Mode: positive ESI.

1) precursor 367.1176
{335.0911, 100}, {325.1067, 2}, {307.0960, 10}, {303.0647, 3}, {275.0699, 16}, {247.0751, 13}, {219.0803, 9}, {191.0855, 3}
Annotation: C21H19O6+; most likely C21H18O6 as [M+H]+. No structure assigned. Confidence 0.89. RT 4.4 min.
Structure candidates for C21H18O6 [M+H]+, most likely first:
COC(=O)C(=C1OCOC1=C(C(=O)OC)c1ccccc1)c1ccccc1 0.07
COC(=O)C(=Cc1ccccc1)Oc1ccc2oc(C)c(C(=O)OC)c2c1 (in silico) 0.04
something else 0.89
Peak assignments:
335.0911 = C20H15O5+ (CH4O lost)
307.0960 = C19H15O4+ (C2H4O2 lost)
275.0699 = C18H11O3+ (C3H8O3 lost)
247.0751 = C17H11O2+ (C4H8O4 lost)
219.0803 = C16H11O+ (C5H8O5 lost)

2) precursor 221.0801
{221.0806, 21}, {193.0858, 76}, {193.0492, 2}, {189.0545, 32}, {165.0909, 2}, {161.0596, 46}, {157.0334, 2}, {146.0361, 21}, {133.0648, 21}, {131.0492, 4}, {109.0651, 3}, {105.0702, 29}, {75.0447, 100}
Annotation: Ion formula C12H13O4+; adduct and structure open. Confidence 1.00. RT 4.4 min.
Peak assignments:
221.0806 = precursor
193.0858 = C11H13O3+ (CO lost)
189.0545 = C11H9O3+ (CH4O lost)
161.0596 = C10H9O2+ (C2H4O2 lost)
146.0361 = C9H6O2+•
133.0648 = C9H9O+ (C3H4O3 lost)
105.0702 = C8H9+ (C4H4O4 lost)
75.0447 = C3H7O2+ (C9H6O2 lost)

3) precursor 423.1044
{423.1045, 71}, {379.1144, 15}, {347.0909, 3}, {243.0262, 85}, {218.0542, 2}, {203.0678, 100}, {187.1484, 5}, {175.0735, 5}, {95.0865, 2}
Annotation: C21H20NaO8+; most likely C21H20O8 as [M+Na]+. No structure assigned. Confidence 0.94. RT 4.4 min.
Peak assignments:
423.1045 = precursor
379.1144 = C20H20NaO6+ (CO2 lost)
243.0262 = C11H8NaO5+ (C10H12O3 lost)
203.0678 = C10H12NaO3+
175.0735 = C9H12NaO2+

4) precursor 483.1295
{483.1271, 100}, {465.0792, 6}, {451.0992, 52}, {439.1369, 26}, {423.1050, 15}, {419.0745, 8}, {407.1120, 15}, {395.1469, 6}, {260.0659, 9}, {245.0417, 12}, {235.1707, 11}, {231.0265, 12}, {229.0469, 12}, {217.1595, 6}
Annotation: Unassigned. RT 4.4 min.

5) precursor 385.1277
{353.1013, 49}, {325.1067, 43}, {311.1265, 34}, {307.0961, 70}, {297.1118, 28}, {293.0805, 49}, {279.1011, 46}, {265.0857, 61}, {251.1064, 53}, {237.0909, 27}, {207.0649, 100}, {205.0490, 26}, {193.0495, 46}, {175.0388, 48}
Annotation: Ion formula C21H21O7+; adduct and structure open. Confidence 1.00. RT 4.4 min.
Peak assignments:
353.1013 = C20H17O6+ (CH4O lost)
325.1067 = C19H17O5+ (C2H4O2 lost)
307.0961 = C19H15O4+ (C2H6O3 lost)
297.1118 = C18H17O4+ (C3H4O3 lost)
293.0805 = C18H13O4+ (C3H8O3 lost)
279.1011 = C18H15O3+ (C3H6O4 lost)
265.0857 = C17H13O3+ (C4H8O4 lost)
251.1064 = C17H15O2+ (C4H6O5 lost)
237.0909 = C16H13O2+ (C5H8O5 lost)
207.0649 = C11H11O4+ (C10H10O3 lost)
205.0490 = C11H9O4+ (C10H12O3 lost)
193.0495 = C10H9O4+ (C11H12O3 lost)
175.0388 = C10H7O3+

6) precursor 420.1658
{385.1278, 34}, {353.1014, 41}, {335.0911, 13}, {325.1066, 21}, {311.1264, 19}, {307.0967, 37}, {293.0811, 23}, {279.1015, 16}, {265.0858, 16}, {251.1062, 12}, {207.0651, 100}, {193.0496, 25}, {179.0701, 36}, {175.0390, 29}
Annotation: C21H26NO8+; most likely C21H22O8 as [M+NH4]+. No structure assigned. Confidence 0.99. RT 4.5 min.
Peak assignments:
385.1278 = C21H21O7+ (H2O + NH3 lost)
353.1014 = C20H17O6+ (CH9NO2 lost)
335.0911 = C20H15O5+ (CH11NO3 lost)
325.1066 = C19H17O5+ (C2H9NO3 lost)
307.0967 = C19H15O4+ (C2H11NO4 lost)
293.0811 = C18H13O4+ (C3H13NO4 lost)
279.1015 = C18H15O3+ (C3H11NO5 lost)
251.1062 = C17H15O2+ (C4H11NO6 lost)
207.0651 = C11H11O4+
193.0496 = C10H9O4+
179.0701 = C10H11O3+
175.0390 = C10H7O3+

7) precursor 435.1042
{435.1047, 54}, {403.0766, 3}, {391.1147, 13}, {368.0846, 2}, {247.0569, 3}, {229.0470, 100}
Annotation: Ion formula C22H20NaO8+; adduct and structure open. Confidence 0.94. RT 4.5 min.
Peak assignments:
435.1047 = precursor
391.1147 = C21H20NaO6+ (CO2 lost)
229.0470 = C11H10NaO4+

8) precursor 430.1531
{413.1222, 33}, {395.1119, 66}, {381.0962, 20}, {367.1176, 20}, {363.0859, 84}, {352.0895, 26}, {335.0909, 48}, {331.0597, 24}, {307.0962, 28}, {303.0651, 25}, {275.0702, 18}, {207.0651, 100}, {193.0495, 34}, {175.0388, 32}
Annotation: Not annotated. RT 4.6 min.

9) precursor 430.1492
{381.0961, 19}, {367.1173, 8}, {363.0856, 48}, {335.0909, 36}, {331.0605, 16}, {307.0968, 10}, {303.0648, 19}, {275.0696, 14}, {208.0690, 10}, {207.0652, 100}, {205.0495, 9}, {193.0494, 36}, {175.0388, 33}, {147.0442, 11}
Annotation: Ion formula C22H24NO8+; adduct and structure open. Confidence 0.95. RT 4.6 min.
Peak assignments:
381.0961 = C21H17O7+ (CH7NO lost)
367.1173 = C21H19O6+ (CH5NO2 lost)
363.0856 = C21H15O6+ (CH9NO2 lost)
335.0909 = C20H15O5+ (C2H9NO3 lost)
331.0605 = C20H11O5+ (C2H13NO3 lost)
307.0968 = C19H15O4+ (C3H9NO4 lost)
303.0648 = C19H11O4+ (C3H13NO4 lost)
207.0652 = C11H11O4+
205.0495 = C11H9O4+
193.0494 = C10H9O4+
175.0388 = C10H7O3+
147.0442 = C9H7O2+

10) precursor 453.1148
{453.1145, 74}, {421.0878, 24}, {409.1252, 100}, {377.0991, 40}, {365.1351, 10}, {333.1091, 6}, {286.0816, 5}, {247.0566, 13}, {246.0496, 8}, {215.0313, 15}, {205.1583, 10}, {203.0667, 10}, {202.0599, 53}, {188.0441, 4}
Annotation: C22H22NaO9+; most likely C22H22O9 as [M+Na]+. No structure assigned. Confidence 0.96. RT 4.6 min.
Peak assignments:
453.1145 = precursor
409.1252 = C21H22NaO7+ (CO2 lost)
377.0991 = C20H18NaO6+ (C2H4O3 lost)
333.1091 = C19H18NaO4+ (C3H4O5 lost)
215.0313 = C10H8NaO4+
202.0599 = C10H11NaO3+•

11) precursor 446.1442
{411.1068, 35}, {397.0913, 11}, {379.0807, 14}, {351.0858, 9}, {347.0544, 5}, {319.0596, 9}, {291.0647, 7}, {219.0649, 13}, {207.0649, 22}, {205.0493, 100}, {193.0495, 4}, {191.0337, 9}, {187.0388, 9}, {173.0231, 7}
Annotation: C22H24NO9+; most likely C22H20O9 as [M+NH4]+. No structure assigned. Confidence 0.98. RT 4.6 min.
Peak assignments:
411.1068 = C22H19O8+ (H2O + NH3 lost)
397.0913 = C21H17O8+ (CH7NO lost)
379.0807 = C21H15O7+ (CH9NO2 lost)
351.0858 = C20H15O6+ (C2H9NO3 lost)
347.0544 = C20H11O6+ (C2H13NO3 lost)
319.0596 = C19H11O5+ (C3H13NO4 lost)
219.0649 = C12H11O4+
207.0649 = C11H11O4+
205.0493 = C11H9O4+
193.0495 = C10H9O4+
191.0337 = C10H7O4+
187.0388 = C11H7O3+

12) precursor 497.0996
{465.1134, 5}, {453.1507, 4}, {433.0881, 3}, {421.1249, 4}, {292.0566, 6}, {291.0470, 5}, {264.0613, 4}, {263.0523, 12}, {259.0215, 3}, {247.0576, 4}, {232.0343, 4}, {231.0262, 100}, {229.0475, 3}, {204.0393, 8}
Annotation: Unassigned. RT 4.6 min.

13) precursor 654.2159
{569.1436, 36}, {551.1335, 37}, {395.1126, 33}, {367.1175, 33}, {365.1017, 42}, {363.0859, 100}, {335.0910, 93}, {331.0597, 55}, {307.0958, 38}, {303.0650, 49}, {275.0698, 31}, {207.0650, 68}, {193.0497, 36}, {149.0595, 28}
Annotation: C33H36NO13+; most likely C33H32O13 as [M+NH4]+. No structure assigned. Confidence 0.92. RT 4.7 min.
Peak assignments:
569.1436 = C32H25O10+ (CH11NO3 lost)
551.1335 = C32H23O9+ (CH13NO4 lost)
395.1126 = C22H19O7+
367.1175 = C21H19O6+
365.1017 = C21H17O6+
363.0859 = C21H15O6+
335.0910 = C20H15O5+
331.0597 = C20H11O5+
307.0958 = C19H15O4+
303.0650 = C19H11O4+
275.0698 = C18H11O3+
207.0650 = C11H11O4+
193.0497 = C10H9O4+
149.0595 = C9H9O2+

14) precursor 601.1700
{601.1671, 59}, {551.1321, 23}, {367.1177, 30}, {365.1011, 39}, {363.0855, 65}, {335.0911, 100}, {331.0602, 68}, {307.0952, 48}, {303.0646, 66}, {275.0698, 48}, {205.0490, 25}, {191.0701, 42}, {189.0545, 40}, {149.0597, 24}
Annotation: Unassigned. RT 4.8 min.

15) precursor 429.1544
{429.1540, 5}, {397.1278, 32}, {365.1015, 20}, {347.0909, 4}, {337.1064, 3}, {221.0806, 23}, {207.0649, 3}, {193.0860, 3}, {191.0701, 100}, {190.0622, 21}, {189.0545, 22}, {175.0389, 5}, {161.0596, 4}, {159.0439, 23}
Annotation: C23H25O8+; most likely C23H24O8 as [M+H]+. No structure assigned. Confidence 0.88. RT 4.8 min.
Structure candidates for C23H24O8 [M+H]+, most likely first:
COC(=O)C=Cc1ccc(OCOc2ccc(C=CC(=O)OC)cc2OC)c(OC)c1 0.18
COC(=O)C=Cc1cc(OC)c2c(c1)C(C(=O)OC)C(c1ccc(OC)c(OC)c1)O2 0.07
something else 0.75
Peak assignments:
429.1540 = precursor
397.1278 = C22H21O7+ (CH4O lost)
365.1015 = C21H17O6+ (C2H8O2 lost)
347.0909 = C21H15O5+ (C2H10O3 lost)
221.0806 = C12H13O4+
191.0701 = C11H11O3+
190.0622 = C11H10O3+•
189.0545 = C11H9O3+
175.0389 = C10H7O3+
159.0439 = C10H7O2+

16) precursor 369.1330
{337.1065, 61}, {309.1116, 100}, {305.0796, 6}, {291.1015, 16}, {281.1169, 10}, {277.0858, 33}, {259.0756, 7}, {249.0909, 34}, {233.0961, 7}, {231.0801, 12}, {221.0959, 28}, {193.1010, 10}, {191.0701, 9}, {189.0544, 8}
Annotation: Ion formula C21H21O6+; adduct and structure open. Confidence 0.99. RT 4.8 min.
Peak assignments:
337.1065 = C20H17O5+ (CH4O lost)
309.1116 = C19H17O4+ (C2H4O2 lost)
291.1015 = C19H15O3+ (C2H6O3 lost)
281.1169 = C18H17O3+ (C3H4O3 lost)
277.0858 = C18H13O3+ (C3H8O3 lost)
259.0756 = C18H11O2+ (C3H10O4 lost)
249.0909 = C17H13O2+ (C4H8O4 lost)
233.0961 = C17H13O+ (C4H8O5 lost)
231.0801 = C17H11O+ (C4H10O5 lost)
221.0959 = C16H13O+ (C5H8O5 lost)
193.1010 = C15H13+ (C6H8O6 lost)
191.0701 = C11H11O3+ (C10H10O3 lost)
189.0544 = C11H9O3+ (C10H12O3 lost)

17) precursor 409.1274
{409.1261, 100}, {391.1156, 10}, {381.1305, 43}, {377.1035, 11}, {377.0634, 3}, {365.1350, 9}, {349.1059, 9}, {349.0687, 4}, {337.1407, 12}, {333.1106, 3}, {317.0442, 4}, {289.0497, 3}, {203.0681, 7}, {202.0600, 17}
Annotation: No annotation. RT 4.8 min.

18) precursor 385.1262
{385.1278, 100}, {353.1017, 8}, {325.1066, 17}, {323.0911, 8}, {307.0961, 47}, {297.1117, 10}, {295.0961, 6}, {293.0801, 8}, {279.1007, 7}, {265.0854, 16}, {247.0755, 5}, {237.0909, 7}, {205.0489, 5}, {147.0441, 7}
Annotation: Ion formula C21H21O7+; adduct and structure open. Confidence 1.00. RT 4.8 min.
Peak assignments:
385.1278 = precursor
353.1017 = C20H17O6+ (CH4O lost)
325.1066 = C19H17O5+ (C2H4O2 lost)
323.0911 = C19H15O5+ (C2H6O2 lost)
307.0961 = C19H15O4+ (C2H6O3 lost)
297.1117 = C18H17O4+ (C3H4O3 lost)
295.0961 = C18H15O4+ (C3H6O3 lost)
265.0854 = C17H13O3+ (C4H8O4 lost)
247.0755 = C17H11O2+ (C4H10O5 lost)
237.0909 = C16H13O2+ (C5H8O5 lost)
205.0489 = C11H9O4+ (C10H12O3 lost)
147.0441 = C9H7O2+

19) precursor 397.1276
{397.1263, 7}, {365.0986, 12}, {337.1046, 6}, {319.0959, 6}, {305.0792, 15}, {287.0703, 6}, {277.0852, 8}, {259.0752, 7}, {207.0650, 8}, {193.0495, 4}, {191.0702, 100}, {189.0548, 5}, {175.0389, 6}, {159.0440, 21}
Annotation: Ion formula C22H21O7+; adduct and structure open. Confidence 0.97. RT 4.9 min.
Structure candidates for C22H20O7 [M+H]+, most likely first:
Preussomerin YT2, COC1CCC23Oc4cccc5c4C(Oc4ccc(O)c1c42)(O3)C(OC)CC5=O 0.13
COC(=O)C1=COC2OC3C(=Cc4ccc(C)c(OC)c4)C(=O)OC34C=CC1C24 0.03
something else 0.84
Peak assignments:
397.1263 = precursor
319.0959 = C20H15O4+ (C2H6O3 lost)
287.0703 = C19H11O3+ (C3H10O4 lost)
259.0752 = C18H11O2+ (C4H10O5 lost)
207.0650 = C11H11O4+ (C11H10O3 lost)
193.0495 = C10H9O4+
191.0702 = C11H11O3+
189.0548 = C11H9O3+
175.0389 = C10H7O3+
159.0440 = C10H7O2+

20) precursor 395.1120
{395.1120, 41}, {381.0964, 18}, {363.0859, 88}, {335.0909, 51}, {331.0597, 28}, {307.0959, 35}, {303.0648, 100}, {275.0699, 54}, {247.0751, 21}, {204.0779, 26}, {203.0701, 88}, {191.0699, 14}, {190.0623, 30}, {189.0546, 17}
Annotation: Ion formula C22H19O7+; adduct and structure open. Confidence 0.94. RT 4.9 min.
Peak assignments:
395.1120 = precursor
381.0964 = C21H17O7+ (CH2 lost)
363.0859 = C21H15O6+ (CH4O lost)
335.0909 = C20H15O5+ (C2H4O2 lost)
331.0597 = C20H11O5+ (C2H8O2 lost)
307.0959 = C19H15O4+ (C3H4O3 lost)
303.0648 = C19H11O4+ (C3H8O3 lost)
275.0699 = C18H11O3+ (C4H8O4 lost)
247.0751 = C17H11O2+ (C5H8O5 lost)
204.0779 = C12H12O3+•
203.0701 = C12H11O3+ (C10H8O4 lost)
191.0699 = C11H11O3+
190.0623 = C11H10O3+•
189.0546 = C11H9O3+

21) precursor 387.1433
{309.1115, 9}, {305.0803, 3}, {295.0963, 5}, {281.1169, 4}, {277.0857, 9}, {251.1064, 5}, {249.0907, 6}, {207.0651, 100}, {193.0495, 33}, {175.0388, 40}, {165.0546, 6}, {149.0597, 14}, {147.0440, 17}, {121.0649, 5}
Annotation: C21H23O7+; most likely C21H22O7 as [M+H]+. No structure assigned. Confidence 0.77. RT 4.9 min.
Peak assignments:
309.1115 = C19H17O4+ (C2H6O3 lost)
295.0963 = C18H15O4+ (C3H8O3 lost)
281.1169 = C18H17O3+ (C3H6O4 lost)
277.0857 = C18H13O3+ (C3H10O4 lost)
251.1064 = C17H15O2+ (C4H8O5 lost)
249.0907 = C17H13O2+ (C4H10O5 lost)
207.0651 = C11H11O4+ (C10H12O3 lost)
193.0495 = C10H9O4+ (C11H14O3 lost)
175.0388 = C10H7O3+
165.0546 = C9H9O3+
149.0597 = C9H9O2+
147.0440 = C9H7O2+
121.0649 = C8H9O+

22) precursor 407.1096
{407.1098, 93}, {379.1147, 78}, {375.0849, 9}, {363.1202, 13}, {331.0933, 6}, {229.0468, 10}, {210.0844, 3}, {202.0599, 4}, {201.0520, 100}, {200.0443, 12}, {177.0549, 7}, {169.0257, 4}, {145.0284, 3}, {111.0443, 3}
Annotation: Ion formula C21H20NaO7+; adduct and structure open. Another ion of the same compound would help confirm this. Confidence 0.97. RT 4.9 min.
Peak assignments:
407.1098 = precursor
379.1147 = C20H20NaO6+ (CO lost)
375.0849 = C20H16NaO6+ (CH4O lost)
363.1202 = C20H20NaO5+ (CO2 lost)
229.0468 = C11H10NaO4+ (C10H10O3 lost)
201.0520 = C10H10NaO3+
200.0443 = C10H9NaO3+•
177.0549 = C10H9O3+

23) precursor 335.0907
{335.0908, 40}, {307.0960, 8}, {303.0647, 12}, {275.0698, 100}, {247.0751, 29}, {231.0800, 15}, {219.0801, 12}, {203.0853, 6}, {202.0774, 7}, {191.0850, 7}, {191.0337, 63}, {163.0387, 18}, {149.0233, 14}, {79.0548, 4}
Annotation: Ion formula C20H15O5+; adduct and structure open. Confidence 0.99. RT 5.0 min.
Peak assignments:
335.0908 = precursor
307.0960 = C19H15O4+ (CO lost)
303.0647 = C19H11O4+ (CH4O lost)
275.0698 = C18H11O3+ (C2H4O2 lost)
247.0751 = C17H11O2+ (C3H4O3 lost)
231.0800 = C17H11O+ (C3H4O4 lost)
219.0801 = C16H11O+ (C4H4O4 lost)
203.0853 = C16H11+ (C4H4O5 lost)
191.0850 = C15H11+ (C5H4O5 lost)
191.0337 = C10H7O4+ (C10H8O lost)
163.0387 = C9H7O3+ (C11H8O2 lost)
149.0233 = C8H5O3+ (C12H10O2 lost)

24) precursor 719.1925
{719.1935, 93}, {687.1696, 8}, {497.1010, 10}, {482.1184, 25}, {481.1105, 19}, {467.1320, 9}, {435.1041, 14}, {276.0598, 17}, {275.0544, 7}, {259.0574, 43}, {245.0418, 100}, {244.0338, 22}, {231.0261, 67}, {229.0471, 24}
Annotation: No confident match or formula. RT 5.0 min.

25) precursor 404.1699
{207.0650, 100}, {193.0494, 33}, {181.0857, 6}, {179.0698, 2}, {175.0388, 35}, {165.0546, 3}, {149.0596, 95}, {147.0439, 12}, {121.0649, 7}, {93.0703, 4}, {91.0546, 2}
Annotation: Ion formula C21H26NO7+; adduct and structure open. Confidence 0.99. RT 5.0 min.
Peak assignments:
207.0650 = C11H11O4+ (C10H15NO3 lost)
193.0494 = C10H9O4+
181.0857 = C10H13O3+
175.0388 = C10H7O3+
149.0596 = C9H9O2+
147.0439 = C9H7O2+
121.0649 = C8H9O+
93.0703 = C7H9+

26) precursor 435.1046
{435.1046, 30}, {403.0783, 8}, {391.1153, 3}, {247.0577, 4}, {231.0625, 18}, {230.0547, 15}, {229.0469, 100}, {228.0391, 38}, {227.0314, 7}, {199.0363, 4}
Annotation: Ion formula C22H20NaO8+; adduct and structure open. Confidence 0.95. RT 5.0 min.
Peak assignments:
435.1046 = precursor
403.0783 = C21H16NaO7+ (CH4O lost)
231.0625 = C11H12NaO4+
230.0547 = C11H11NaO4+•
229.0469 = C11H10NaO4+
228.0391 = C11H9NaO4+•
227.0314 = C11H8NaO4+

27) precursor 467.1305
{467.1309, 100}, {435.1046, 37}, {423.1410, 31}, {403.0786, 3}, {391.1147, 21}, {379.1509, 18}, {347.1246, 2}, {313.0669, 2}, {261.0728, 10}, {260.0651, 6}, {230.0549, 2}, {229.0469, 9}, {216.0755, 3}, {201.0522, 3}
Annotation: C23H24NaO9+; most likely C23H24O9 as [M+Na]+. No structure assigned. Confidence 0.97. RT 5.1 min.
Peak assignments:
467.1309 = precursor
435.1046 = C22H20NaO8+ (CH4O lost)
423.1410 = C22H24NaO7+ (CO2 lost)
391.1147 = C21H20NaO6+ (C2H4O3 lost)
379.1509 = C21H24NaO5+ (C2O4 lost)
347.1246 = C20H20NaO4+ (C3H4O5 lost)
261.0728 = C12H14NaO5+
260.0651 = C12H13NaO5+•
229.0469 = C11H10NaO4+
201.0522 = C10H10NaO3+

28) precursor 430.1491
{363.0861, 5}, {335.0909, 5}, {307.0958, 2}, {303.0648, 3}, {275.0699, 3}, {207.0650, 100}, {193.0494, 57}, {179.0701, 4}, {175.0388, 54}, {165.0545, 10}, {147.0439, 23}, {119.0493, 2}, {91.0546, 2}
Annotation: Ion formula C22H24NO8+; adduct and structure open. Confidence 0.98. RT 5.2 min.
Peak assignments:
363.0861 = C21H15O6+ (CH9NO2 lost)
335.0909 = C20H15O5+ (C2H9NO3 lost)
207.0650 = C11H11O4+
193.0494 = C10H9O4+
175.0388 = C10H7O3+
165.0545 = C9H9O3+
147.0439 = C9H7O2+

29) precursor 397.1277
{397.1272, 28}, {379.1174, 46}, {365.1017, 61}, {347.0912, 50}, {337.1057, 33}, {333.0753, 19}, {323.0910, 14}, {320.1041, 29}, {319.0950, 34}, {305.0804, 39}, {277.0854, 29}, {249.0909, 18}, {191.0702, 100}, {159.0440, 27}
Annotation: Ion formula C22H21O7+; adduct and structure open. Confidence 0.97. RT 5.2 min.
Structure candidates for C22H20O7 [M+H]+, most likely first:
Preussomerin YT2, COC1CCC23Oc4cccc5c4C(Oc4ccc(O)c1c42)(O3)C(OC)CC5=O 0.13
COC(=O)C1=COC2OC3C(=Cc4ccc(C)c(OC)c4)C(=O)OC34C=CC1C24 0.03
something else 0.84
Peak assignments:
397.1272 = precursor
379.1174 = C22H19O6+ (H2O lost)
365.1017 = C21H17O6+ (CH4O lost)
347.0912 = C21H15O5+ (CH6O2 lost)
333.0753 = C20H13O5+ (C2H8O2 lost)
323.0910 = C19H15O5+ (C3H6O2 lost)
320.1041 = C20H16O4+•
305.0804 = C19H13O4+ (C3H8O3 lost)
277.0854 = C18H13O3+ (C4H8O4 lost)
249.0909 = C17H13O2+ (C5H8O5 lost)
191.0702 = C11H11O3+
159.0440 = C10H7O2+

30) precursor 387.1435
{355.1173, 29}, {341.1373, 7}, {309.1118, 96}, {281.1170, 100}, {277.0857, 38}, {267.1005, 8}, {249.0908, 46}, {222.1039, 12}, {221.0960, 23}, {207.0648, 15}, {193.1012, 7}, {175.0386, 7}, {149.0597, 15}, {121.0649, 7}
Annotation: C21H23O7+; most likely C21H22O7 as [M+H]+. No structure assigned. Confidence 0.78. RT 5.3 min.
Structure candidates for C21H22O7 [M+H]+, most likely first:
C=C1C(=O)C23CC1(OC)CCC2C12C=CC(=O)C(C)(C(=O)O1)C2C3C(=O)OC 0.32
something else 0.68
Peak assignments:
355.1173 = C20H19O6+ (CH4O lost)
309.1118 = C19H17O4+ (C2H6O3 lost)
281.1170 = C18H17O3+ (C3H6O4 lost)
277.0857 = C18H13O3+ (C3H10O4 lost)
249.0908 = C17H13O2+ (C4H10O5 lost)
222.1039 = C16H14O+•
221.0960 = C16H13O+ (C5H10O6 lost)
207.0648 = C11H11O4+ (C10H12O3 lost)
193.1012 = C15H13+ (C6H10O7 lost)
175.0386 = C10H7O3+
149.0597 = C9H9O2+
121.0649 = C8H9O+

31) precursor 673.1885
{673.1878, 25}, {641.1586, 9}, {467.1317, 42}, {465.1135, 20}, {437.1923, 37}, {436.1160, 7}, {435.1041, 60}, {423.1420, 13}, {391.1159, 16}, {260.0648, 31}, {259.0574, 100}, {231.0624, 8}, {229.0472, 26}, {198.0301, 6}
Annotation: No annotation. RT 5.3 min.

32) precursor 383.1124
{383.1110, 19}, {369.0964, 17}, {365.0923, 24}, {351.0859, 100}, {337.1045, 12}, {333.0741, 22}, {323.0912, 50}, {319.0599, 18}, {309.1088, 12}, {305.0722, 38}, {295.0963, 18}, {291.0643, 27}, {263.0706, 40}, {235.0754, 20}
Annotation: Ion formula C21H19O7+; adduct and structure open. Confidence 0.98. RT 5.3 min.
Peak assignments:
383.1110 = precursor
369.0964 = C20H17O7+ (CH2 lost)
351.0859 = C20H15O6+ (CH4O lost)
323.0912 = C19H15O5+ (C2H4O2 lost)
319.0599 = C19H11O5+ (C2H8O2 lost)
295.0963 = C18H15O4+ (C3H4O3 lost)
263.0706 = C17H11O3+ (C4H8O4 lost)
235.0754 = C16H11O2+ (C5H8O5 lost)

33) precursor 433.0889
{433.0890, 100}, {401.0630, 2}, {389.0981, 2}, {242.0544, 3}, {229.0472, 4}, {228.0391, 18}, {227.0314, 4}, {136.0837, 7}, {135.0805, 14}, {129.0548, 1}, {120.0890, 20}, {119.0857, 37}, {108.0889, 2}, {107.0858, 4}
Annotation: C22H18NaO8+; most likely C22H18O8 as [M+Na]+. No structure assigned. Confidence 0.92. RT 5.4 min.
Peak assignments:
433.0890 = precursor
401.0630 = C21H14NaO7+ (CH4O lost)
229.0472 = C11H10NaO4+
228.0391 = C11H9NaO4+•
227.0314 = C11H8NaO4+
135.0805 = C9H11O+
129.0548 = C6H9O3+
119.0857 = C9H11+
107.0858 = C8H11+

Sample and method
Source: Stachytarpheta cayennensis
Mass spectrometer: Q Exactive
Sample metadata: extract: methanol-water (4:1); material: plant; method: C18 reverse phase, positive mode, Q Exactive; latitude and longitude as deposited: 21.64 N, 158.06 W
Project: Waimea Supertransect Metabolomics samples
